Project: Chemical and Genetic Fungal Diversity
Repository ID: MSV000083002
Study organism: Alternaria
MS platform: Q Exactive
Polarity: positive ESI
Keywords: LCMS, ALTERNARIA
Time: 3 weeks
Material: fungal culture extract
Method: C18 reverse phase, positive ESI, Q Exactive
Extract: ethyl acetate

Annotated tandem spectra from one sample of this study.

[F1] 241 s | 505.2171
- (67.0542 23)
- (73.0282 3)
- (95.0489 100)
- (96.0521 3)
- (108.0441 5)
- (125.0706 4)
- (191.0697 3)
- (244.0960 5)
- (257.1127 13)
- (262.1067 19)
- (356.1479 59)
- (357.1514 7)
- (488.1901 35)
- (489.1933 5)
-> Composition C25H33N2O9+; not identified further. (p = 0.98).
Peak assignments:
67.0542: C5H7+
95.0489: C6H7O+
108.0441: C6H6NO+
125.0706: C6H9N2O+
244.0960: C14H14NO3+
257.1127: C11H17N2O5+
262.1067: C14H16NO4+
356.1479: C20H22NO5+
488.1901: C25H30NO9+ loss of NH3

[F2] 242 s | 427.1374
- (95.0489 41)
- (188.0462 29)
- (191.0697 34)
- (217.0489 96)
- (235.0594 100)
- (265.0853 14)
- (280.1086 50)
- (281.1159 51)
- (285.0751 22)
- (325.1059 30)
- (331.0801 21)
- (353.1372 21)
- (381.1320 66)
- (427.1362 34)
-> Composition C23H23O8+; not identified further. (p = 1.00).
Peak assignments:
95.0489: C6H7O+
188.0462: C11H8O3+•
191.0697: C11H11O3+
217.0489: C12H9O4+
235.0594: C12H11O5+
265.0853: C17H13O3+
280.1086: C18H16O3+•
281.1159: C18H17O3+
285.0751: C16H13O5+
325.1059: C19H17O5+
331.0801: C17H15O7+ loss of C6H8O
353.1372: C21H21O5+ loss of C2H2O3
381.1320: C22H21O6+ loss of CH2O2
427.1362: precursor

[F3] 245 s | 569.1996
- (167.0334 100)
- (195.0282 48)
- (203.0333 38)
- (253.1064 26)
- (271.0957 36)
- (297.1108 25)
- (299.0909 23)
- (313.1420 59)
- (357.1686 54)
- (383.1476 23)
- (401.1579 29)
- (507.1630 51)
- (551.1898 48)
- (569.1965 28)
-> Composition C30H33O11+; not identified further. (p = 0.98).
Peak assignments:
167.0334: C8H7O4+
195.0282: C9H7O5+
203.0333: C11H7O4+
253.1064: C13H17O5+
271.0957: C16H15O4+
297.1108: C18H17O4+
299.0909: C17H15O5+
313.1420: C19H21O4+
357.1686: C21H25O5+
383.1476: C22H23O6+
401.1579: C22H25O7+
507.1630: C28H27O9+ loss of C2H6O2
551.1898: C30H31O10+ loss of H2O
569.1965: precursor

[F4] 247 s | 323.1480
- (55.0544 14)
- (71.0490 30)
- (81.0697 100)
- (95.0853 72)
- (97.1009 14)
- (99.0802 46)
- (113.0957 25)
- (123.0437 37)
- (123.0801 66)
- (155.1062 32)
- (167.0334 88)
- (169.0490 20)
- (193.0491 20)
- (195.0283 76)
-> Composition C17H23O6+; not identified further. (p = 1.00).
Peak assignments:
55.0544: C4H7+
71.0490: C4H7O+
81.0697: C6H9+
95.0853: C7H11+
97.1009: C7H13+
99.0802: C6H11O+
113.0957: C7H13O+
123.0437: C7H7O2+
123.0801: C8H11O+
155.1062: C9H15O2+
167.0334: C8H7O4+
169.0490: C8H9O4+
193.0491: C10H9O4+
195.0283: C9H7O5+

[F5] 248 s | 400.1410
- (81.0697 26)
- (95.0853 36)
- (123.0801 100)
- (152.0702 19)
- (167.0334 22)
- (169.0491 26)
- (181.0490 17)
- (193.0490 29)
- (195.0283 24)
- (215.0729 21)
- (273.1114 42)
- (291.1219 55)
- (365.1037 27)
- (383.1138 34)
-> Ion C18H26NO7S+, likely [M+NH4]+ of C18H22O7S; structure open. (p = 0.99).
Ranked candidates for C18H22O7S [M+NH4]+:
CC1CCCC(SCC(=O)O)CC(=O)c2c(O)cc(O)cc2CC(=O)O1 (in silico) 0.16
not listed 0.84
Peak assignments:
81.0697: C6H9+
95.0853: C7H11+
123.0801: C8H11O+
152.0702: C8H10NO2+
167.0334: C8H7O4+
169.0491: C8H9O4+
181.0490: C9H9O4+
193.0490: C10H9O4+
195.0283: C9H7O5+
215.0729: C10H15O3S+
273.1114: C16H17O4+
291.1219: C16H19O5+
365.1037: C18H21O6S+ loss of H2O + NH3
383.1138: C18H23O7S+ loss of NH3

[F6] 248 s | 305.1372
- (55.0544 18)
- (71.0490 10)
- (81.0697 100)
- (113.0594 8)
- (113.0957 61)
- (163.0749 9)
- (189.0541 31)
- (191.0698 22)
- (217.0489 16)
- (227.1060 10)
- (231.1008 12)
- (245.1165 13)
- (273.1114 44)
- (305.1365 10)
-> Composition C17H21O5+; not identified further. (p = 0.99).
Ranked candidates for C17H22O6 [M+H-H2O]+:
COC1CCCC(C)OC(=O)Cc2cc(O)cc(O)c2C(=O)C1 0.13
7-methoxyresorcylide, COC1CCCC(C)OC(=O)c2c(O)cc(O)cc2CC(=O)C1 0.07
not listed 0.80
Peak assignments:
55.0544: C4H7+
71.0490: C4H7O+
81.0697: C6H9+
113.0594: C6H9O2+
113.0957: C7H13O+
163.0749: C10H11O2+
189.0541: C11H9O3+
191.0698: C11H11O3+
217.0489: C12H9O4+ loss of C5H12O
227.1060: C15H15O2+ loss of C2H6O3
231.1008: C14H15O3+ loss of C3H6O2
245.1165: C15H17O3+ loss of C2H4O2
273.1114: C16H17O4+ loss of CH4O
305.1365: precursor

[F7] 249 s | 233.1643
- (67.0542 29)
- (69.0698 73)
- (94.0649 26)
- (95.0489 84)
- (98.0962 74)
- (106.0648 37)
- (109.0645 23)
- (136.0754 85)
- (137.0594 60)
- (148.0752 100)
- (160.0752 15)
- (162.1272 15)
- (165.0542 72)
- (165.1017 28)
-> Ion C14H21N2O+, likely [M+H]+ of C14H20N2O; structure open. (p = 0.96).
Peak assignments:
67.0542: C5H7+
69.0698: C5H9+
94.0649: C6H8N+
95.0489: C6H7O+
98.0962: C6H12N+
106.0648: C7H8N+
109.0645: C7H9O+
136.0754: C8H10NO+ loss of C6H11N
148.0752: C9H10NO+ loss of C5H11N
160.0752: C10H10NO+ loss of C4H11N
162.1272: C11H16N+ loss of C3H5NO
165.1017: C9H13N2O+ loss of C5H8

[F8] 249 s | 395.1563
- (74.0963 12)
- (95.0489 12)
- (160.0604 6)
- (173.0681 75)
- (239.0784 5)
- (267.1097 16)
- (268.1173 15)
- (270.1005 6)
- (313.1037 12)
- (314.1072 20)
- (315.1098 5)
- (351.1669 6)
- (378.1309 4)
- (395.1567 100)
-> Ion C20H24N2NaO5+, likely [M+Na]+ of C20H24N2O5; structure open. (p = 0.96).
Peak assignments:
74.0963: C4H12N+
95.0489: C6H7O+
160.0604: C6H10NO4+
173.0681: C8H10N2NaO+
239.0784: C12H12N2NaO2+
267.1097: C14H16N2NaO2+
268.1173: C13H18NO5+
313.1037: C16H18NaO5+ loss of C4H6N2
351.1669: C19H24N2NaO3+ loss of CO2
378.1309: C20H21NNaO5+ loss of NH3
395.1567: precursor

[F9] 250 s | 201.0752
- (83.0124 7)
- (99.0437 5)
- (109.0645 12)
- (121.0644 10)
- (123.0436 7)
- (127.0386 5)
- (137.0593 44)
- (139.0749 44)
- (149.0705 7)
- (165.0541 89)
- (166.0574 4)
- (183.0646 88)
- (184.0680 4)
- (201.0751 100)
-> Composition C9H13O5+; not identified further. (p = 1.00).
Peak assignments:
83.0124: C4H3O2+
99.0437: C5H7O2+
109.0645: C7H9O+ loss of C2H4O4
121.0644: C8H9O+ loss of CH4O4
123.0436: C7H7O2+ loss of C2H6O3
127.0386: C6H7O3+ loss of C3H6O2
137.0593: C8H9O2+ loss of CH2O2 + H2O
139.0749: C8H11O2+ loss of CH2O3
165.0541: C9H9O3+ loss of 2 H2O
183.0646: C9H11O4+ loss of H2O
201.0751: precursor

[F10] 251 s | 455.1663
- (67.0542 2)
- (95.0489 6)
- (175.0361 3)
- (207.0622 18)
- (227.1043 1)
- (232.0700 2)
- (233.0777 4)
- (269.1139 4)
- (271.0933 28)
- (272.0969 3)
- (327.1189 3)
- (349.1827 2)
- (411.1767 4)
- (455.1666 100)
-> Ion C23H28NaO8+, likely [M+Na]+ of C23H28O8; structure open. (p = 1.00).
Peak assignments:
67.0542: C5H7+
95.0489: C6H7O+
175.0361: C8H8NaO3+
207.0622: C9H12NaO4+
227.1043: C13H16NaO2+
233.0777: C11H14NaO4+
269.1139: C15H18NaO3+
271.0933: C14H16NaO4+
327.1189: C17H20NaO5+
411.1767: C22H28NaO6+ loss of CO2
455.1666: precursor

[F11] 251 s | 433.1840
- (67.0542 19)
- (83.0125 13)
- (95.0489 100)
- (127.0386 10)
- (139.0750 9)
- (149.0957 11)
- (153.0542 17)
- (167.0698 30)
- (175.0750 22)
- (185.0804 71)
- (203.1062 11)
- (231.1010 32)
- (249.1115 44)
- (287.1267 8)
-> Ion C23H29O8+, likely [M+H]+ of C23H28O8; structure open. Class: Organooxygen compounds. (p = 0.98).
Peak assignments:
67.0542: C5H7+
83.0125: C4H3O2+
95.0489: C6H7O+
127.0386: C6H7O3+
139.0750: C8H11O2+
149.0957: C10H13O+
153.0542: C8H9O3+
167.0698: C9H11O3+
175.0750: C11H11O2+
185.0804: C9H13O4+
203.1062: C13H15O2+
231.1010: C14H15O3+
249.1115: C14H17O4+
287.1267: C17H19O4+

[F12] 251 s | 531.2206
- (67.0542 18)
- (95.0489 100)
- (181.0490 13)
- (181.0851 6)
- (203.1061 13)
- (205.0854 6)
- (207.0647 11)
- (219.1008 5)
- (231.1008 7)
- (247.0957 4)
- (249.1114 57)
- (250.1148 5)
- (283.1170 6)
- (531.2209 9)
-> Composition C28H35O10+; not identified further. (p = 1.00).
Peak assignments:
67.0542: C5H7+
95.0489: C6H7O+
181.0490: C9H9O4+
181.0851: C10H13O3+
203.1061: C13H15O2+
205.0854: C12H13O3+
207.0647: C11H11O4+
219.1008: C13H15O3+
231.1008: C14H15O3+
247.0957: C14H15O4+
249.1114: C14H17O4+
283.1170: C14H19O6+
531.2209: precursor

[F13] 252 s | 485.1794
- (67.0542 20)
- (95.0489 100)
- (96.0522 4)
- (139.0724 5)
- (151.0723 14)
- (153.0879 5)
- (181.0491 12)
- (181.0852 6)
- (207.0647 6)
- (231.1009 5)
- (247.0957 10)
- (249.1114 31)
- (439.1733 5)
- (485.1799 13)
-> Composition C26H29O9+; not identified further. (p = 1.00).
Peak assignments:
67.0542: C5H7+
95.0489: C6H7O+
181.0491: C9H9O4+
181.0852: C10H13O3+
207.0647: C11H11O4+
231.1009: C14H15O3+
247.0957: C14H15O4+
249.1114: C14H17O4+
439.1733: C25H27O7+ loss of CH2O2
485.1799: precursor

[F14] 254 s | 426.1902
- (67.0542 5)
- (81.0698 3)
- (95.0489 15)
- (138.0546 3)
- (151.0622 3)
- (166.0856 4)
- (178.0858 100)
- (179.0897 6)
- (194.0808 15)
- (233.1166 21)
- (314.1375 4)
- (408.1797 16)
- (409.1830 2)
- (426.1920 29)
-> Composition C24H28NO6+; not identified further. (p = 0.99).
Peak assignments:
67.0542: C5H7+
95.0489: C6H7O+
178.0858: C10H12NO2+
194.0808: C10H12NO3+
233.1166: C14H17O3+
408.1797: C24H26NO5+ loss of H2O
426.1920: precursor

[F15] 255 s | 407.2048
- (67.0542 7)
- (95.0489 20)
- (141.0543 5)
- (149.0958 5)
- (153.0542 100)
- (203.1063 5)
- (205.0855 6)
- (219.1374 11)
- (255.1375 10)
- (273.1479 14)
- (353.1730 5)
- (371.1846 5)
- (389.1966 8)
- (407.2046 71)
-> Ion C22H31O7+, likely [M+H]+ of C22H30O7; structure open. (p = 0.93).
Peak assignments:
67.0542: C5H7+
95.0489: C6H7O+
141.0543: C7H9O3+
149.0958: C10H13O+
153.0542: C8H9O3+
203.1063: C13H15O2+
205.0855: C12H13O3+
219.1374: C14H19O2+
255.1375: C17H19O2+
273.1479: C17H21O3+
353.1730: C22H25O4+ loss of 3 H2O
371.1846: C22H27O5+ loss of 2 H2O
407.2046: precursor

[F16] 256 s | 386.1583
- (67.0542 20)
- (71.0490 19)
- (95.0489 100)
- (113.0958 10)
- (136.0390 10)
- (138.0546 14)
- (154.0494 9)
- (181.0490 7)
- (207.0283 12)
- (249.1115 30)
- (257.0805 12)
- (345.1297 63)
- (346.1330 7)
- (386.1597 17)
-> Composition C21H24NO6+; not identified further. (p = 0.98).
Peak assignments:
67.0542: C5H7+
71.0490: C4H7O+
95.0489: C6H7O+
113.0958: C7H13O+
136.0390: C7H6NO2+
138.0546: C7H8NO2+
154.0494: C7H8NO3+
181.0490: C9H9O4+
207.0283: C10H7O5+
249.1115: C14H17O4+
257.0805: C15H13O4+
386.1597: precursor

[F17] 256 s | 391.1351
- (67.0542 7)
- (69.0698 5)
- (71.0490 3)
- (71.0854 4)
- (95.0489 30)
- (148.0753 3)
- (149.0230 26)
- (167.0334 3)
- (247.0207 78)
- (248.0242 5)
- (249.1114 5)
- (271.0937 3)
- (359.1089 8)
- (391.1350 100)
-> Ion C18H24NaO8+, likely [M+Na]+ of C18H24O8; structure open. (p = 0.95).
Peak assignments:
67.0542: C5H7+
69.0698: C5H9+
71.0854: C5H11+
95.0489: C6H7O+
149.0230: C8H5O3+
167.0334: C8H7O4+
247.0207: C10H8NaO6+
249.1114: C14H17O4+
359.1089: C17H20NaO7+ loss of CH4O
391.1350: precursor

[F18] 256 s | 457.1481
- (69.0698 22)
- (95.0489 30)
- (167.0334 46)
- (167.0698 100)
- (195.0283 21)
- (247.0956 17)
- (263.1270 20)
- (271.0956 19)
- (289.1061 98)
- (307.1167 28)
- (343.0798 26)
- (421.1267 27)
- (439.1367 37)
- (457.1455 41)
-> Composition C24H25O9+; not identified further. (p = 0.97).
Peak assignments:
69.0698: C5H9+
95.0489: C6H7O+
167.0334: C8H7O4+
167.0698: C9H11O3+
195.0283: C9H7O5+
247.0956: C14H15O4+
263.1270: C15H19O4+
271.0956: C16H15O4+
289.1061: C16H17O5+
307.1167: C16H19O6+
343.0798: C18H15O7+
421.1267: C24H21O7+ loss of 2 H2O
439.1367: C24H23O8+ loss of H2O
457.1455: precursor

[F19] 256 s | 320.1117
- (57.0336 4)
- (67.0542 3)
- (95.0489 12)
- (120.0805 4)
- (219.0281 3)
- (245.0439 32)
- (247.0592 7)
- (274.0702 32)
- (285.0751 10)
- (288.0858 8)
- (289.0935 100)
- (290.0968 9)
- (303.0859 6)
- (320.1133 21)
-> Best ion formula, uncertain: C16H18NO6+. (p = 0.84).
Peak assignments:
95.0489: C6H7O+
245.0439: C13H9O5+ loss of C3H9NO
247.0592: C13H11O5+ loss of C3H7NO
274.0702: C14H12NO5+ loss of C2H6O
285.0751: C16H13O5+ loss of H2O + NH3
288.0858: C15H14NO5+ loss of CH4O
289.0935: C15H15NO5+•
303.0859: C16H15O6+ loss of NH3
320.1133: precursor

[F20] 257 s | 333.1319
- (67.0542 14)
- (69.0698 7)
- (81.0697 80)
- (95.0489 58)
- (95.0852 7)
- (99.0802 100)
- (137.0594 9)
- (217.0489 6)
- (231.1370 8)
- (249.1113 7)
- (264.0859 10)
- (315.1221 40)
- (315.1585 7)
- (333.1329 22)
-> Composition C18H21O6+; not identified further. (p = 1.00).
Peak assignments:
67.0542: C5H7+
69.0698: C5H9+
81.0697: C6H9+
95.0489: C6H7O+
95.0852: C7H11+
99.0802: C6H11O+
137.0594: C8H9O2+
217.0489: C12H9O4+
231.1370: C15H19O2+
249.1113: C14H17O4+ loss of C4H4O2
315.1221: C18H19O5+ loss of H2O
333.1329: precursor

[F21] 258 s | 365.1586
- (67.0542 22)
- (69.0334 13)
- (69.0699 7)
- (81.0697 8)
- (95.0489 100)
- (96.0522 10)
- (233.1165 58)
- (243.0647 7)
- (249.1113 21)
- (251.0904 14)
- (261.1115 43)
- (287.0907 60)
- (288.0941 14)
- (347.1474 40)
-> Ion C19H25O7+, likely [M+H]+ of C19H24O7; structure open. (p = 0.73).
Peak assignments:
67.0542: C5H7+
69.0334: C4H5O+
69.0699: C5H9+
81.0697: C6H9+
95.0489: C6H7O+
233.1165: C14H17O3+
249.1113: C14H17O4+
251.0904: C13H15O5+
261.1115: C15H17O4+
287.0907: C16H15O5+ loss of C3H10O2
347.1474: C19H23O6+ loss of H2O

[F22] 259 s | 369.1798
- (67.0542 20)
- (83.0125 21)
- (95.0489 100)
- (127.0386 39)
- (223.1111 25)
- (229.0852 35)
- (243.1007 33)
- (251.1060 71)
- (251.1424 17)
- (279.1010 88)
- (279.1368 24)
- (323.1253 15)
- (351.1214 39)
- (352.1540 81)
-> Composition C21H25N2O4+; not identified further. (p = 0.99).
Peak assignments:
67.0542: C5H7+
83.0125: C4H3O2+
95.0489: C6H7O+
127.0386: C6H7O3+
223.1111: C16H15O+
229.0852: C14H13O3+
243.1007: C15H15O3+
251.1060: C17H15O2+
251.1424: C18H19O+
279.1010: C18H15O3+ loss of C3H10N2O
279.1368: C19H19O2+ loss of C2H6N2O2
352.1540: C21H22NO4+ loss of NH3

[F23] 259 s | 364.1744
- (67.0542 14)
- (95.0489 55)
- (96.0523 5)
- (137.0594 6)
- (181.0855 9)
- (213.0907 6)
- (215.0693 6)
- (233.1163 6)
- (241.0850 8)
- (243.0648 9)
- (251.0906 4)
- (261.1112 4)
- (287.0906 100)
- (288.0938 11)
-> Ion C19H26NO6+, likely [M+NH4]+ of C19H22O6; structure open. (p = 0.99).
Peak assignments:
67.0542: C5H7+
95.0489: C6H7O+
137.0594: C8H9O2+
181.0855: C10H13O3+
213.0907: C14H13O2+
215.0693: C13H11O3+
233.1163: C14H17O3+
287.0906: C16H15O5+ loss of C3H11NO

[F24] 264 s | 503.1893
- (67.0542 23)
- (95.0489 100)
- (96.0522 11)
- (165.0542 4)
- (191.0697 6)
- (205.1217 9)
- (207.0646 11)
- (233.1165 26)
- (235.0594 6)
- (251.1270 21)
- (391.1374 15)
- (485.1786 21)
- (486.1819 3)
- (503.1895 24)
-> Composition C26H31O10+; not identified further. (p = 1.00).
Peak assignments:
67.0542: C5H7+
95.0489: C6H7O+
191.0697: C11H11O3+
205.1217: C13H17O2+
207.0646: C11H11O4+
233.1165: C14H17O3+
235.0594: C12H11O5+
251.1270: C14H19O4+
391.1374: C20H23O8+
485.1786: C26H29O9+ loss of H2O
503.1895: precursor

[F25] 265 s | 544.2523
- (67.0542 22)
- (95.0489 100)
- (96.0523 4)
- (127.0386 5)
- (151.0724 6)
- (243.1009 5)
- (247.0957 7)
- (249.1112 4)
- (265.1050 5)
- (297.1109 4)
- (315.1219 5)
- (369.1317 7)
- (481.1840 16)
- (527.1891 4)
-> Ion C29H38NO9+, likely [M+NH4]+ of C29H34O9; structure open. (p = 0.93).
Peak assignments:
67.0542: C5H7+
95.0489: C6H7O+
127.0386: C6H7O3+
243.1009: C15H15O3+
247.0957: C14H15O4+
297.1109: C18H17O4+
315.1219: C18H19O5+
369.1317: C21H21O6+
481.1840: C27H29O8+ loss of C2H9NO

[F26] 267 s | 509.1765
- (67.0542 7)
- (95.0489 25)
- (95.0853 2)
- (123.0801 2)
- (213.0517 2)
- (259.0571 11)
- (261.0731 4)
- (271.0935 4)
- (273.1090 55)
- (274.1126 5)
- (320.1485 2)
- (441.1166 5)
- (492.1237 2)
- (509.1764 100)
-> Ion C26H30NaO9+, likely [M+Na]+ of C26H30O9; structure open. (p = 0.99).
Peak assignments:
67.0542: C5H7+
95.0489: C6H7O+
213.0517: C11H10NaO3+
259.0571: C12H12NaO5+
261.0731: C12H14NaO5+
271.0935: C14H16NaO4+
273.1090: C14H18NaO4+
509.1764: precursor

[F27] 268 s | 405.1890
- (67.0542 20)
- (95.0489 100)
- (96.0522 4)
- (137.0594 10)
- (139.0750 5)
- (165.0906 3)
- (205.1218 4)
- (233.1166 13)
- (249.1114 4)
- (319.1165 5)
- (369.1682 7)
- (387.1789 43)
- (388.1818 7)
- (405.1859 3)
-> Ion C22H29O7+, likely [M+H]+ of C22H28O7; structure open. (p = 0.85).
Peak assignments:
67.0542: C5H7+
95.0489: C6H7O+
137.0594: C8H9O2+
139.0750: C8H11O2+
205.1218: C13H17O2+
233.1166: C14H17O3+
319.1165: C17H19O6+ loss of C5H10O
369.1682: C22H25O5+ loss of 2 H2O
387.1789: C22H27O6+ loss of H2O
405.1859: precursor

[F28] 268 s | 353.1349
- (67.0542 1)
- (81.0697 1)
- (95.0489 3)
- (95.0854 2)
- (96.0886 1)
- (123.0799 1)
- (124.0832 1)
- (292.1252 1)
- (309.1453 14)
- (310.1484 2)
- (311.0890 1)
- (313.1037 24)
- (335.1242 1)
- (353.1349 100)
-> Ion C19H22NaO5+, likely [M+Na]+ of C19H22O5; structure open. (p = 0.97).
Peak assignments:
67.0542: C5H7+
81.0697: C6H9+
95.0489: C6H7O+
95.0854: C7H11+
123.0799: C8H11O+
309.1453: C18H22NaO3+ loss of CO2
313.1037: C16H18NaO5+ loss of C3H4
353.1349: precursor

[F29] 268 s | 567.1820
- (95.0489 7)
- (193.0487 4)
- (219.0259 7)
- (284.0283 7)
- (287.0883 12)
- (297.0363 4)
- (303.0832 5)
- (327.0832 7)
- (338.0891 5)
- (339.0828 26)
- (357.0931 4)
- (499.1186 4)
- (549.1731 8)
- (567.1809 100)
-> Ion C28H32NaO11+, likely [M+Na]+ of C28H32O11; structure open. (p = 0.99).
Peak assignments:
95.0489: C6H7O+
193.0487: C10H9O4+
219.0259: C9H8NaO5+
284.0283: C13H9NaO6+•
287.0883: C14H16NaO5+
297.0363: C14H10NaO6+
303.0832: C14H16NaO6+
327.0832: C16H16NaO6+
339.0828: C17H16NaO6+
357.0931: C17H18NaO7+
499.1186: C23H24NaO11+ loss of C5H8
549.1731: C28H30NaO10+ loss of H2O
567.1809: precursor

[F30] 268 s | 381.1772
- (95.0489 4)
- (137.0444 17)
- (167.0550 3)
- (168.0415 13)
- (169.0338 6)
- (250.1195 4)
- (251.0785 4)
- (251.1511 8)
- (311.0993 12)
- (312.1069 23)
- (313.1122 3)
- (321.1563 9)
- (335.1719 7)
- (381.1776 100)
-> Ion C20H26N2NaO4+, likely [M+Na]+ of C20H26N2O4; structure open. (p = 1.00).
Ranked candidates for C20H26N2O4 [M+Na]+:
Solitumidine B, C=CC(C)(C)c1[nH]c2ccccc2c1CCNC(=O)CCC(O)C(=O)O 0.10
not listed 0.90
Peak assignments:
95.0489: C6H7O+
168.0415: C9H7NNaO+
250.1195: C15H17NNaO+
251.0785: C13H12N2NaO2+
251.1511: C15H20N2Na+
311.0993: C15H16N2NaO4+ loss of C5H10
312.1069: C15H17N2NaO4+•
321.1563: C18H22N2NaO2+ loss of C2H4O2
335.1719: C19H24N2NaO2+ loss of CH2O2
381.1776: precursor
